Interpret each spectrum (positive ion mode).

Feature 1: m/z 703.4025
86.093   6.3, 102.052   6.2, 116.074   6.7, 120.084   11.0, 121.013   6.1, 129.099   7.7, 142.933   6.5, 183.150   8.7 [C10H19N2O+], 184.068   14.9, 185.090   6.3, 185.179   6.2, 186.124   6.9, 192.063   6.8, 211.142   9.4, 213.088   49.4, 215.086   6.6, 229.116   14.4, 263.133   9.1 [C9H19N4O5+], 265.151   9.6 [C9H21N4O5+], 272.173   8.2, 298.175   15.0 [C14H24N3O4+], 301.152   6.5 [C17H21N2O3+], 308.162   6.1, 325.193   9.8, 326.171   100.0 [C15H24N3O5+], 327.170   20.4, 368.139   6.1, 411.259   29.8, 412.257   14.6, 425.237   12.3, 439.256   49.2, 440.252   11.2, 510.329   14.0, 538.325   27.1, 590.315   6.9 [C29H44N5O8+ (C6H11NO lost)], 703.399   36.8 [C35H55N6O9+ precursor]
Interpretation: Likely formula C35H54N6O9 ([M+H]+, ion C35H55N6O9+). (p = 0.93). RT = 4.4 min

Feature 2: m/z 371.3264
93.069   4.9 [C7H9+], 95.082   7.6, 109.095   7.3, 110.069   5.7, 110.102   6.9, 114.033   5.0, 123.004   3.7, 124.997   7.2, 125.092   7.0, 132.086   7.3, 142.074   7.7, 156.120   5.7, 161.094   4.3, 162.961   9.2, 193.194   4.3 [C14H25+ (C7H18N2O3 lost)], 198.048   8.5, 211.203   12.9, 211.224   6.0, 212.210   7.3, 226.107   9.2, 227.137   5.3, 246.123   6.0, 252.915   5.1, 268.263   100.0 [C17H34NO+ (C4H9NO2 lost)], 268.816   3.9, 269.264   36.1, 283.277   5.4, 346.183   6.8, 351.186   6.8, 367.254   6.1, 369.360   4.7
Interpretation: Composition C21H43N2O3+; not identified further. (p = 0.90). RT = 6.1 min

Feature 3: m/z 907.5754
117.098   3.0, 120.116   2.6, 184.072   2.5, 197.087   2.5, 216.064   8.4, 217.074   3.0, 282.279   4.0 [C18H36NO+], 283.280   2.7, 284.271   2.9, 313.094   2.7, 313.271   41.6 [C19H37O3+], 313.308   4.6 [C20H41O2+], 314.275   10.1, 314.323   2.8, 315.274   2.8, 318.133   2.7, 329.169   2.7, 393.240   3.8, 397.954   2.5, 436.280   31.2, 436.796   2.5, 437.287   9.8, 453.183   2.7, 454.292   100.0, 455.297   23.4, 456.299   6.0, 465.221   2.6, 476.260   3.6, 478.999   2.8, 497.078   2.9, 498.254   5.9, 499.181   2.8, 499.261   4.5, 565.407   2.9, 704.081   2.5, 904.391   2.5
Interpretation: Composition C42H89N2O14P2+; not identified further. (p = 1.00). RT = 6.7 min

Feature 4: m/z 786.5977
123.115   6.7, 125.000   12.1 [C2H6O4P+], 146.980   7.8, 165.159   6.2, 178.968   6.5, 184.072   100.0, 185.074   19.2, 186.074   4.6, 248.248   4.6, 265.291   4.6, 270.912   5.7, 271.079   4.8, 279.147   4.8, 314.139   7.0 [C18H20NO4+], 373.026   4.9, 377.276   5.7, 390.067   5.7, 395.361   5.9, 418.191   4.8, 447.266   5.7, 449.320   6.3, 451.214   6.1, 483.338   5.4, 488.298   4.7, 518.339   5.1, 522.366   4.8, 544.401   4.6, 567.190   5.5, 574.357   5.6, 606.430   4.6, 625.781   5.6, 645.308   5.7, 678.851   4.7, 739.438   4.9, 784.582   7.2, 786.594   13.5 [C44H85NO8P+ precursor]
Interpretation: Composition C44H85NO8P+; not identified further. Likely class: Glycerophospholipids. (p = 0.94). RT = 7.0 min

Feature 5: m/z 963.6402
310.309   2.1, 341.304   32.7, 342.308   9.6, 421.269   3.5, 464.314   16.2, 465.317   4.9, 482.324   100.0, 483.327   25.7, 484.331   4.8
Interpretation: Composition C46H97N2O14P2+; not identified further. Likely class: Glycerophospholipids. (p = 0.95). RT = 7.4 min

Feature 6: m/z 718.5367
86.096   10.0 [C5H12N+], 95.082   13.2, 109.100   8.4 [C8H13+], 124.147   7.3, 135.082   7.6, 175.149   7.9 [C13H19+], 184.072   100.0, 184.116   8.0, 239.236   8.0 [C16H31O+], 240.239   7.3, 247.241   10.6 [C18H31+], 257.191   7.3 [C18H25O+], 265.246   9.0, 295.234   7.4, 299.196   7.3 [C13H32O5P+], 308.293   7.9 [C20H38NO+], 309.299   7.3, 313.276   7.1, 324.007   7.1, 339.286   7.8 [C21H39O3+], 344.945   7.1, 353.265   7.9 [C21H37O4+], 415.262   8.8 [C22H40O5P+], 440.353   7.1, 471.325   8.3 [C26H48O5P+], 503.235   7.1, 514.761   8.3, 531.359   10.4, 546.351   7.4 [C28H53NO7P+ (C11H24O lost)], 573.157   9.2, 575.500   24.1 [C37H67O4+ (C2H10NO4P lost)], 576.502   20.7, 577.520   54.9 [C37H69O4+ (C2H8NO4P lost)], 577.602   7.9, 578.525   32.3 [C33H73NO4P+ (C6H4O4 lost)], 646.431   8.8
Interpretation: Composition C39H77NO8P+; not identified further. Likely class: Glycerophospholipids. (p = 1.00). RT = 7.5 min

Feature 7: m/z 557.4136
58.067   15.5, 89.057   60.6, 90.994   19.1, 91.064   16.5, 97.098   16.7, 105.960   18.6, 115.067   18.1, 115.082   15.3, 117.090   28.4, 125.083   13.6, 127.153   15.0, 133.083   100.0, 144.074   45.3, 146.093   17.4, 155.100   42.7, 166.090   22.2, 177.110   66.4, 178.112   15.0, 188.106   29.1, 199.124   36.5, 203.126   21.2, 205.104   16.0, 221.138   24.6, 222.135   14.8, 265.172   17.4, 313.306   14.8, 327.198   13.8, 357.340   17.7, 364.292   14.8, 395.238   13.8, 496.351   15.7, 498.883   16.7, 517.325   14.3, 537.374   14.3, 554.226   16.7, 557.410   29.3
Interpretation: No confident match or formula. RT = 8.8 min

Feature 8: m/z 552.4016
81.002   2.7, 89.056   3.0, 98.981   9.9, 109.104   3.0, 111.118   2.7, 114.097   3.1, 124.111   2.7, 132.100   2.7, 137.136   3.0, 155.010   3.0, 173.018   4.9, 197.076   3.0, 216.062   4.7 [C5H15NO6P+], 250.259   3.0, 251.254   2.7, 252.266   12.8 [C17H34N+], 264.268   26.0 [C18H34N+], 265.270   6.2, 278.283   4.9 [C19H36N+], 279.282   3.7, 281.169   3.2, 282.279   6.3 [C18H36NO+], 292.147   3.0, 296.289   4.8, 355.228   3.2, 370.357   3.4, 380.328   2.8, 380.389   14.2 [C25H50NO+ (C3H9O6P lost)], 381.393   12.0, 411.382   100.0 [C26H51O3+ (C2H8NO4P lost)], 412.384   25.3, 412.436   3.5, 413.387   6.9, 433.326   3.0, 435.305   3.9, 550.630   7.8
Interpretation: [M+H]+ of LPE 23:0, C28H58NO7P (rule-based lipid annotation). RT = 9.4 min

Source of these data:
Source given for the study: Homo sapiens
Instrument: maXis
Preparation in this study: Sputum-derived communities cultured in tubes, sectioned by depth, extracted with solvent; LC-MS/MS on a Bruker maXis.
Material: sputum culture section
Dataset: 3D WinCF Tubes
